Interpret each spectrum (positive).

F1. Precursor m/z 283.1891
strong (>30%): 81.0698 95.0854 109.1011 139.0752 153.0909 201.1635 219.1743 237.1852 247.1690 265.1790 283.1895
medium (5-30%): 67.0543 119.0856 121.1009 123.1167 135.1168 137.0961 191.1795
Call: The ion is C16H27O4+. (p = 0.99). RT = 309 s.
Peaks:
  283.1895 C16H27O4+ (precursor)
  265.1790 C16H25O3+ (H2O lost)
  247.1690 C16H23O2+ (2 H2O lost)
  237.1852 C15H25O2+ (CH2O2 lost)
  219.1743 C15H23O+ (CH2O2 + H2O lost)
  201.1635 C15H21+ (CH6O4 lost)
  191.1795 C14H23+ (C2H4O4 lost)
  153.0909 C9H13O2+
  139.0752 C8H11O2+
  137.0961 C9H13O+
  135.1168 C10H15+
  123.1167 C9H15+
  121.1009 C9H13+
  119.0856 C9H11+
  109.1011 C8H13+
  95.0854 C7H11+
  81.0698 C6H9+
  67.0543 C5H7+

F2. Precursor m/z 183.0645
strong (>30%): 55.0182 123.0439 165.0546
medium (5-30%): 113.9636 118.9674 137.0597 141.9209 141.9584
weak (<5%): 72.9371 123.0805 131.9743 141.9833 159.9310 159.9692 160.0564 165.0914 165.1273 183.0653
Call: Ion C9H11O4+, likely [M+H]+ of C9H10O4; structure open. (p = 0.99). RT = 265 s.
Peaks:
  183.0653 C9H11O4+ (precursor)
  165.0546 C9H9O3+ (H2O lost)
  137.0597 C8H9O2+ (CH2O2 lost)
  123.0439 C7H7O2+ (C2H4O2 lost)
  55.0182 C3H3O+

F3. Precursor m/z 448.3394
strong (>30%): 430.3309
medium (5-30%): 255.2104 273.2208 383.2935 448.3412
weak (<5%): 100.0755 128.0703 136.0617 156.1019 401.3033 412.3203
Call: The ion is C27H46NO4+. Class: Steroids and steroid derivatives. (p = 1.00). RT = 275 s.
Peaks:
  448.3412 C27H46NO4+ (precursor)
  430.3309 C27H44NO3+ (H2O lost)
  383.2935 C26H39O2+ (CH7NO2 lost)
  273.2208 C19H29O+
  255.2104 C19H27+

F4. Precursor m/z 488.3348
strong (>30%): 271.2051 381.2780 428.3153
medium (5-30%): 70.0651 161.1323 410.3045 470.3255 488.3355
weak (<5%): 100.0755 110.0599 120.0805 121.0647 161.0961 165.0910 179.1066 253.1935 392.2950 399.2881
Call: The ion is C29H46NO5+. Class: Steroids and steroid derivatives. (p = 1.00). RT = 296 s.
Peaks:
  488.3355 C29H46NO5+ (precursor)
  470.3255 C29H44NO4+ (H2O lost)
  428.3153 C27H42NO3+ (C2H4O2 lost)
  410.3045 C27H40NO2+ (C2H6O3 lost)
  381.2780 C26H37O2+
  271.2051 C19H27O+
  161.1323 C12H17+
  70.0651 C4H8N+

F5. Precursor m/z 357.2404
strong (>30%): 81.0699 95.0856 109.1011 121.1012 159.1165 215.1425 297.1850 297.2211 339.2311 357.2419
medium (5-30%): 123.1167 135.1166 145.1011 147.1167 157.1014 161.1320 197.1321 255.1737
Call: The ion is C23H33O3+. (p = 1.00). RT = 263 s.
Peaks:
  357.2419 C23H33O3+ (precursor)
  339.2311 C23H31O2+ (H2O lost)
  297.2211 C21H29O+ (C2H4O2 lost)
  297.1850 C20H25O2+ (C3H8O lost)
  255.1737 C18H23O+
  215.1425 C15H19O+
  197.1321 C15H17+
  161.1320 C12H17+
  159.1165 C12H15+
  157.1014 C12H13+
  147.1167 C11H15+
  145.1011 C11H13+
  135.1166 C10H15+
  123.1167 C9H15+
  121.1012 C9H13+
  109.1011 C8H13+
  95.0856 C7H11+
  81.0699 C6H9+

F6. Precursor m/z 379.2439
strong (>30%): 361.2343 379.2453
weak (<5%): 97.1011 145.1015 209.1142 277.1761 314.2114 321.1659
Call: Ion C20H36NaO5+, likely [M+Na]+ of C20H36O5; structure open. Class: Prenol lipids. (p = 0.92). RT = 292 s.
Peaks:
  379.2453 C20H36NaO5+ (precursor)
  361.2343 C20H34NaO4+ (H2O lost)

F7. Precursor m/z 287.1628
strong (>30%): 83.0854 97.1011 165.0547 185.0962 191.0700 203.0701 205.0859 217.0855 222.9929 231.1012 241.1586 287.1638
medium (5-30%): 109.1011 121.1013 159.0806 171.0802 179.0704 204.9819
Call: The ion is C18H23O3+. (p = 1.00). RT = 305 s.
Possible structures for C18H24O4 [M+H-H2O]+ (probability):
  8% CCCC1C(O)CC2Cc3c(cccc3OCC(=O)O)CC21
  6% O=C(O)COc1cccc2c1CC1CCC(CCCO)C1C2
  86% none of these
Peaks:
  287.1638 C18H23O3+ (precursor)
  241.1586 C17H21O+ (CH2O2 lost)
  231.1012 C14H15O3+ (C4H8 lost)
  217.0855 C13H13O3+ (C5H10 lost)
  205.0859 C12H13O3+ (C6H10 lost)
  203.0701 C12H11O3+ (C6H12 lost)
  191.0700 C11H11O3+ (C7H12 lost)
  185.0962 C13H13O+
  179.0704 C10H11O3+
  171.0802 C12H11O+
  165.0547 C9H9O3+
  159.0806 C11H11O+
  121.1013 C9H13+
  109.1011 C8H13+
  97.1011 C7H13+
  83.0854 C6H11+

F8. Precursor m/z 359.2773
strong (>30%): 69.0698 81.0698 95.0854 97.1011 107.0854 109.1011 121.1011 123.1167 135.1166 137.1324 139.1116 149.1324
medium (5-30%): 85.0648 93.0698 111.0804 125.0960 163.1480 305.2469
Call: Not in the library, but it fragments like FA 18:1;O2 offset by +44.0262 = +C2H4O. That gives C20H38O5 ([M+H]+). The link is tentative. RT = 267 s.
Peaks:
  305.2469 C20H33O2+ (3 H2O lost)
  149.1324 C11H17+
  139.1116 C9H15O+
  137.1324 C10H17+
  135.1166 C10H15+
  125.0960 C8H13O+
  123.1167 C9H15+
  121.1011 C9H13+
  111.0804 C7H11O+
  109.1011 C8H13+
  107.0854 C8H11+
  97.1011 C7H13+
  95.0854 C7H11+
  93.0698 C7H9+
  85.0648 C5H9O+
  81.0698 C6H9+
  69.0698 C5H9+

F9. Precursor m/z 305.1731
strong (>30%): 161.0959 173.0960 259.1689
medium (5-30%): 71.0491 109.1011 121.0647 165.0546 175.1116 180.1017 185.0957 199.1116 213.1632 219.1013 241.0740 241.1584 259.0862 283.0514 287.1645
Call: The ion is C18H25O4+. (p = 0.99). RT = 258 s.
Peaks:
  287.1645 C18H23O3+ (H2O lost)
  259.1689 C17H23O2+ (CH2O2 lost)
  241.1584 C17H21O+ (CH2O2 + H2O lost)
  219.1013 C13H15O3+ (C5H10O lost)
  213.1632 C16H21+ (C2H4O4 lost)
  199.1116 C14H15O+
  185.0957 C13H13O+
  175.1116 C12H15O+
  173.0960 C12H13O+
  165.0546 C9H9O3+
  161.0959 C11H13O+
  121.0647 C8H9O+
  109.1011 C8H13+
  71.0491 C4H7O+

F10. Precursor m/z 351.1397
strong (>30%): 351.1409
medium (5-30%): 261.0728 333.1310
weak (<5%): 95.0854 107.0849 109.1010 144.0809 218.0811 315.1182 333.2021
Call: Ion C16H24NaO7+, likely [M+Na]+ of C16H24O7; structure open. (p = 0.92). RT = 266 s.
Peaks:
  351.1409 C16H24NaO7+ (precursor)
  333.1310 C16H22NaO6+ (H2O lost)
  261.0728 C12H14NaO5+ (C4H10O2 lost)
  95.0854 C7H11+

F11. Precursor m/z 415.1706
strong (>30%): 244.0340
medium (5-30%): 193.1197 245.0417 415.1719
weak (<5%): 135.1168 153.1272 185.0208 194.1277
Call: Ion C21H28NaO7+, likely [M+Na]+ of C21H28O7; structure open. (p = 0.99). RT = 285 s.
Possible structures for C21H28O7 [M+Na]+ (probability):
  14% CC(=CCOc1c(CCC(=O)O)c(O)cc2occc12)CCC(O)C(C)(C)O
  12% COc1cc2ccc(=O)oc2c(OC)c1OCC=C(C)CCC(O)C(C)(C)O (in silico)
  5% Altissimacoumarin C, COc1cc2ccc(=O)oc2c(OC)c1OCC(O)C(C)(O)CCC=C(C)C
  69% none of these
Peaks:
  415.1719 C21H28NaO7+ (precursor)
  245.0417 C11H10NaO5+
  244.0340 C11H9NaO5+•
  193.1197 C10H18NaO2+

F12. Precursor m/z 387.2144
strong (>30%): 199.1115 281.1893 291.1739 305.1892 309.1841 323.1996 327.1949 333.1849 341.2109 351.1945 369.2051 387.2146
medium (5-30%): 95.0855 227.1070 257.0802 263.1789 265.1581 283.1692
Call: The ion is C23H31O5+. (p = 1.00). RT = 263 s.
Peaks:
  387.2146 C23H31O5+ (precursor)
  369.2051 C23H29O4+ (H2O lost)
  351.1945 C23H27O3+ (2 H2O lost)
  341.2109 C22H29O3+ (CH2O2 lost)
  333.1849 C23H25O2+ (3 H2O lost)
  327.1949 C21H27O3+ (C2H4O2 lost)
  323.1996 C22H27O2+ (CH2O2 + H2O lost)
  309.1841 C21H25O2+ (C2H6O3 lost)
  305.1892 C22H25O+ (CH6O4 lost)
  291.1739 C21H23O+ (C2H8O4 lost)
  283.1692 C19H23O2+
  281.1893 C20H25O+
  265.1581 C19H21O+
  263.1789 C20H23+
  257.0802 C15H13O4+
  227.1070 C15H15O2+
  199.1115 C14H15O+
  95.0855 C7H11+

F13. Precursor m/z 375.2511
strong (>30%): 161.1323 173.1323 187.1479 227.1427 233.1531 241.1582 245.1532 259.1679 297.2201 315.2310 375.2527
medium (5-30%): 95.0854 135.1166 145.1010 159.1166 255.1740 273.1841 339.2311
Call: The ion is C23H35O4+. (p = 0.98). RT = 261 s.
Peaks:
  375.2527 C23H35O4+ (precursor)
  339.2311 C23H31O2+ (2 H2O lost)
  315.2310 C21H31O2+ (C2H4O2 lost)
  297.2201 C21H29O+ (C2H6O3 lost)
  273.1841 C18H25O2+
  255.1740 C18H23O+
  245.1532 C16H21O2+
  241.1582 C17H21O+
  233.1531 C15H21O2+
  227.1427 C16H19O+
  187.1479 C14H19+
  173.1323 C13H17+
  161.1323 C12H17+
  159.1166 C12H15+
  145.1010 C11H13+
  135.1166 C10H15+
  95.0854 C7H11+

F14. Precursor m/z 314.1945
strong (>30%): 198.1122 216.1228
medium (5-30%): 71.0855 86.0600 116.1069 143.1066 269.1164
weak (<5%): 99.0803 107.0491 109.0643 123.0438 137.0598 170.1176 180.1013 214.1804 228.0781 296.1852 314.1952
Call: The ion is C16H28NO5+. (p = 0.99). RT = 260 s.
Peaks:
  314.1952 C16H28NO5+ (precursor)
  296.1852 C16H26NO4+ (H2O lost)
  216.1228 C10H18NO4+ (C6H10O lost)
  198.1122 C10H16NO3+
  170.1176 C9H16NO2+
  143.1066 C8H15O2+
  137.0598 C8H9O2+
  123.0438 C7H7O2+
  116.1069 C6H14NO+
  99.0803 C6H11O+
  86.0600 C4H8NO+
  71.0855 C5H11+

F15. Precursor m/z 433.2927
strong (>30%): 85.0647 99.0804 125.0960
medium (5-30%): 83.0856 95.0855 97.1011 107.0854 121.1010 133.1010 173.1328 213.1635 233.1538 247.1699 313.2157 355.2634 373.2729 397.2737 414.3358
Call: The ion is C26H41O5+. (p = 0.99). RT = 260 s.
Peaks:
  397.2737 C26H37O3+ (2 H2O lost)
  373.2729 C24H37O3+ (C2H4O2 lost)
  355.2634 C24H35O2+ (C2H6O3 lost)
  313.2157 C21H29O2+
  247.1699 C16H23O2+
  233.1538 C15H21O2+
  213.1635 C16H21+
  173.1328 C13H17+
  133.1010 C10H13+
  125.0960 C8H13O+
  121.1010 C9H13+
  107.0854 C8H11+
  99.0804 C6H11O+
  97.1011 C7H13+
  95.0855 C7H11+
  85.0647 C5H9O+
  83.0856 C6H11+

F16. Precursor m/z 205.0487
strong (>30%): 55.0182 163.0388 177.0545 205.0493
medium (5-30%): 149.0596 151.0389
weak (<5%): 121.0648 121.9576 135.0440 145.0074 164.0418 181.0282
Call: The ion is C11H9O4+. (p = 0.99). RT = 285 s.
Peaks:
  205.0493 C11H9O4+ (precursor)
  177.0545 C10H9O3+ (CO lost)
  163.0388 C9H7O3+ (C2H2O lost)
  151.0389 C8H7O3+ (C3H2O lost)
  149.0596 C9H9O2+ (C2O2 lost)
  55.0182 C3H3O+

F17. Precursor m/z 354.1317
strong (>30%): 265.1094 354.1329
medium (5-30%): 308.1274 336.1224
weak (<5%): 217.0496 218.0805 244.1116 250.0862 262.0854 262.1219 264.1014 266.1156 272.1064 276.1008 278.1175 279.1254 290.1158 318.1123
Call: The ion is C20H20NO5+. (p = 0.99). RT = 259 s.
Peaks:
  354.1329 C20H20NO5+ (precursor)
  336.1224 C20H18NO4+ (H2O lost)
  318.1123 C20H16NO3+ (2 H2O lost)
  308.1274 C19H18NO3+ (CH2O2 lost)
  278.1175 C18H16NO2+ (C2H4O3 lost)
  276.1008 C18H14NO2+ (C2H6O3 lost)
  272.1064 C19H14NO+ (CH6O4 lost)
  265.1094 C17H15NO2+•
  264.1014 C17H14NO2+ (C3H6O3 lost)
  217.0496 C12H9O4+

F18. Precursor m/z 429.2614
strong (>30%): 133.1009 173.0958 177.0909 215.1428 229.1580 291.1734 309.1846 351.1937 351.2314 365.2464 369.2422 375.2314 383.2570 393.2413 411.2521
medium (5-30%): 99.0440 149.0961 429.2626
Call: The ion is C26H37O5+. (p = 0.99). RT = 257 s.
Peaks:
  429.2626 C26H37O5+ (precursor)
  411.2521 C26H35O4+ (H2O lost)
  393.2413 C26H33O3+ (2 H2O lost)
  383.2570 C25H35O3+ (CH2O2 lost)
  375.2314 C26H31O2+ (3 H2O lost)
  369.2422 C24H33O3+ (C2H4O2 lost)
  365.2464 C25H33O2+ (CH2O2 + H2O lost)
  351.2314 C24H31O2+ (C2H6O3 lost)
  309.1846 C21H25O2+
  229.1580 C16H21O+
  215.1428 C15H19O+
  177.0909 C11H13O2+
  173.0958 C12H13O+
  149.0961 C10H13O+
  133.1009 C10H13+
  99.0440 C5H7O2+

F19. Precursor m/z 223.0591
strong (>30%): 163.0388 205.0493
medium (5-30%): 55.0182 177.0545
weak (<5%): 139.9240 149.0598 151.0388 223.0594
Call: Ion C11H11O5+, likely [M+H]+ of C11H10O5; structure open. (p = 0.92). RT = 285 s.
Peaks:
  223.0594 C11H11O5+ (precursor)
  205.0493 C11H9O4+ (H2O lost)
  177.0545 C10H9O3+ (CH2O2 lost)
  163.0388 C9H7O3+ (C2H4O2 lost)
  55.0182 C3H3O+

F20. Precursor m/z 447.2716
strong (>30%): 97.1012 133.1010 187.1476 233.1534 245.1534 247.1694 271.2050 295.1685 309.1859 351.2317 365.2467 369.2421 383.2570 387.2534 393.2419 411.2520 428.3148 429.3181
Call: The ion is C26H39O6+. (p = 0.99). RT = 258 s.
Peaks:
  411.2520 C26H35O4+ (2 H2O lost)
  393.2419 C26H33O3+ (3 H2O lost)
  387.2534 C24H35O4+ (C2H4O2 lost)
  383.2570 C25H35O3+ (CH2O2 + H2O lost)
  369.2421 C24H33O3+ (C2H6O3 lost)
  365.2467 C25H33O2+ (CH6O4 lost)
  351.2317 C24H31O2+ (C2H8O4 lost)
  271.2050 C19H27O+
  247.1694 C16H23O2+
  245.1534 C16H21O2+
  233.1534 C15H21O2+
  187.1476 C14H19+
  133.1010 C10H13+
  97.1012 C7H13+

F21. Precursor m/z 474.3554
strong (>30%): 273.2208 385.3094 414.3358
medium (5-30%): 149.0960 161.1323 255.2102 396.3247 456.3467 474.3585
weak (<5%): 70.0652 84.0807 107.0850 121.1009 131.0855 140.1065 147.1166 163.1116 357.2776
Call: The ion is C29H48NO4+. Class: Steroids and steroid derivatives. (p = 1.00). RT = 302 s.
Peaks:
  474.3585 C29H48NO4+ (precursor)
  456.3467 C29H46NO3+ (H2O lost)
  414.3358 C27H44NO2+ (C2H4O2 lost)
  396.3247 C27H42NO+ (C2H6O3 lost)
  385.3094 C26H41O2+ (C3H7NO2 lost)
  273.2208 C19H29O+
  255.2102 C19H27+
  163.1116 C11H15O+
  161.1323 C12H17+
  149.0960 C10H13O+

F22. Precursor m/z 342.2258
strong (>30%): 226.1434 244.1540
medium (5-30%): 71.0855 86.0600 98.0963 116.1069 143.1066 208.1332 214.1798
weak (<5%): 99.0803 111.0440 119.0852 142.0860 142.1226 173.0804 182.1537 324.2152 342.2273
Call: Ion formula probably C18H32NO5+. (p = 0.82). RT = 281 s.
Peaks:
  342.2273 C18H32NO5+ (precursor)
  244.1540 C12H22NO4+ (C6H10O lost)
  226.1434 C12H20NO3+
  214.1798 C12H24NO2+
  208.1332 C12H18NO2+
  143.1066 C8H15O2+
  142.1226 C8H16NO+
  142.0860 C7H12NO2+
  116.1069 C6H14NO+
  98.0963 C6H12N+
  86.0600 C4H8NO+
  71.0855 C5H11+

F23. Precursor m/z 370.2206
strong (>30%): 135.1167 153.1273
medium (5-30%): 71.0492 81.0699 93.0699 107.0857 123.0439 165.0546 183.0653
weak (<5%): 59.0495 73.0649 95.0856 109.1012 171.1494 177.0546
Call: The ion is C19H32NO6+. (p = 0.93). RT = 265 s.
Peaks:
  183.0653 C9H11O4+
  165.0546 C9H9O3+
  153.1273 C10H17O+
  135.1167 C10H15+
  123.0439 C7H7O2+
  107.0857 C8H11+
  93.0699 C7H9+
  81.0699 C6H9+
  71.0492 C4H7O+

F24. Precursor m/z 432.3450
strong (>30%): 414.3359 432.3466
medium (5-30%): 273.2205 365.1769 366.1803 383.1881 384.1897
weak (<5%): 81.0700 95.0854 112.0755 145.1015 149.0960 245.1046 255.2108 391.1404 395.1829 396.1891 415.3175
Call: The ion is C27H46NO3+. (p = 1.00). RT = 268 s.
Peaks:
  432.3466 C27H46NO3+ (precursor)
  414.3359 C27H44NO2+ (H2O lost)
  273.2205 C19H29O+

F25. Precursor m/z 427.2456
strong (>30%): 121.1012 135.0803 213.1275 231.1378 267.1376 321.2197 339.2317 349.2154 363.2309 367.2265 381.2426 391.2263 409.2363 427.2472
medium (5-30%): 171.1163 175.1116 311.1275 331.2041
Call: The ion is C26H35O5+. (p = 1.00). RT = 263 s.
Peaks:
  427.2472 C26H35O5+ (precursor)
  409.2363 C26H33O4+ (H2O lost)
  391.2263 C26H31O3+ (2 H2O lost)
  381.2426 C25H33O3+ (CH2O2 lost)
  367.2265 C24H31O3+ (C2H4O2 lost)
  363.2309 C25H31O2+ (CH2O2 + H2O lost)
  349.2154 C24H29O2+ (C2H6O3 lost)
  339.2317 C23H31O2+ (C3H4O3 lost)
  331.2041 C24H27O+ (C2H8O4 lost)
  311.1275 C19H19O4+
  267.1376 C18H19O2+
  231.1378 C15H19O2+
  213.1275 C15H17O+
  175.1116 C12H15O+
  171.1163 C13H15+
  135.0803 C9H11O+
  121.1012 C9H13+

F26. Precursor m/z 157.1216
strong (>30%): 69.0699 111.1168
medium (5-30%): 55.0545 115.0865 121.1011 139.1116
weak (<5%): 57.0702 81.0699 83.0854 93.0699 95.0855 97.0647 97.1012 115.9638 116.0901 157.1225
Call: Ion C9H17O2+, likely [M+H]+ of C9H16O2; structure open. Class: Lactones. (p = 0.98). RT = 258 s.
Possible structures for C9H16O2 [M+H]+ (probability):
  5% Delta-nonalactone, CCCCC1CCCC(=O)O1
  4% 5-butan-2-yl-3-methyloxolan-2-one, CCC(C)C1CC(C)C(=O)O1
  4% 3-methyl-6-propyloxan-2-one, CCCC1CCC(C)C(=O)O1
  4% 7-ethyl-3-methyloxepan-2-one, CCC1CCCC(C)C(=O)O1
  83% none of these
Peaks:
  157.1225 C9H17O2+ (precursor)
  139.1116 C9H15O+ (H2O lost)
  121.1011 C9H13+ (2 H2O lost)
  111.1168 C8H15+ (CH2O2 lost)
  97.0647 C6H9O+ (C3H8O lost)
  81.0699 C6H9+ (C3H8O2 lost)
  69.0699 C5H9+ (C4H8O2 lost)
  55.0545 C4H7+

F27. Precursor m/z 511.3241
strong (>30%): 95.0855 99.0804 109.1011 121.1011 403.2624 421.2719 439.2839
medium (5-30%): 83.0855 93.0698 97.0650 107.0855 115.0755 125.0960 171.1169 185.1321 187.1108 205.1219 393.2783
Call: Ion C28H47O8+, likely [M+H]+ of C28H46O8; structure open. (p = 0.94). RT = 270 s.
Peaks:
  439.2839 C28H39O4+ (H8O4 lost)
  421.2719 C28H37O3+ (H10O5 lost)
  393.2783 C27H37O2+
  205.1219 C13H17O2+
  187.1108 C13H15O+
  185.1321 C14H17+
  171.1169 C13H15+
  125.0960 C8H13O+
  121.1011 C9H13+
  115.0755 C6H11O2+
  109.1011 C8H13+
  107.0855 C8H11+
  99.0804 C6H11O+
  97.0650 C6H9O+
  95.0855 C7H11+
  93.0698 C7H9+
  83.0855 C6H11+

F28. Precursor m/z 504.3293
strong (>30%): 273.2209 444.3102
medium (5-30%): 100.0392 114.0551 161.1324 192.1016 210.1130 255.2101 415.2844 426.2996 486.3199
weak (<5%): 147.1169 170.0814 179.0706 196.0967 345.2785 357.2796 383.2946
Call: The ion is C29H46NO6+. Class: Steroids and steroid derivatives. (p = 1.00). RT = 287 s.
Peaks:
  486.3199 C29H44NO5+ (H2O lost)
  444.3102 C27H42NO4+ (C2H4O2 lost)
  426.2996 C27H40NO3+ (C2H6O3 lost)
  415.2844 C26H39O4+ (C3H7NO2 lost)
  383.2946 C26H39O2+
  357.2796 C24H37O2+
  345.2785 C23H37O2+
  273.2209 C19H29O+
  255.2101 C19H27+
  210.1130 C11H16NO3+
  196.0967 C10H14NO3+
  192.1016 C11H14NO2+
  161.1324 C12H17+
  114.0551 C5H8NO2+
  100.0392 C4H6NO2+

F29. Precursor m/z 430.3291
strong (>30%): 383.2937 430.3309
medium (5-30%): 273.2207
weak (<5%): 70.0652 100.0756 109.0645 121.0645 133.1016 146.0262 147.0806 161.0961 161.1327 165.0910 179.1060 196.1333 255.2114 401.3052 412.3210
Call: The ion is C27H44NO3+. Possibly formed in the source. (p = 0.99). RT = 276 s.
Peaks:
  430.3309 C27H44NO3+ (precursor)
  412.3210 C27H42NO2+ (H2O lost)
  401.3052 C26H41O3+ (CH3N lost)
  383.2937 C26H39O2+ (CH5NO lost)
  273.2207 C19H29O+
  255.2114 C19H27+
  196.1333 C11H18NO2+
  179.1060 C11H15O2+
  165.0910 C10H13O2+
  161.1327 C12H17+
  161.0961 C11H13O+
  121.0645 C8H9O+
  70.0652 C4H8N+

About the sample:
Organism: Gorilla gorilla
Instrument: Q Exactive
Sample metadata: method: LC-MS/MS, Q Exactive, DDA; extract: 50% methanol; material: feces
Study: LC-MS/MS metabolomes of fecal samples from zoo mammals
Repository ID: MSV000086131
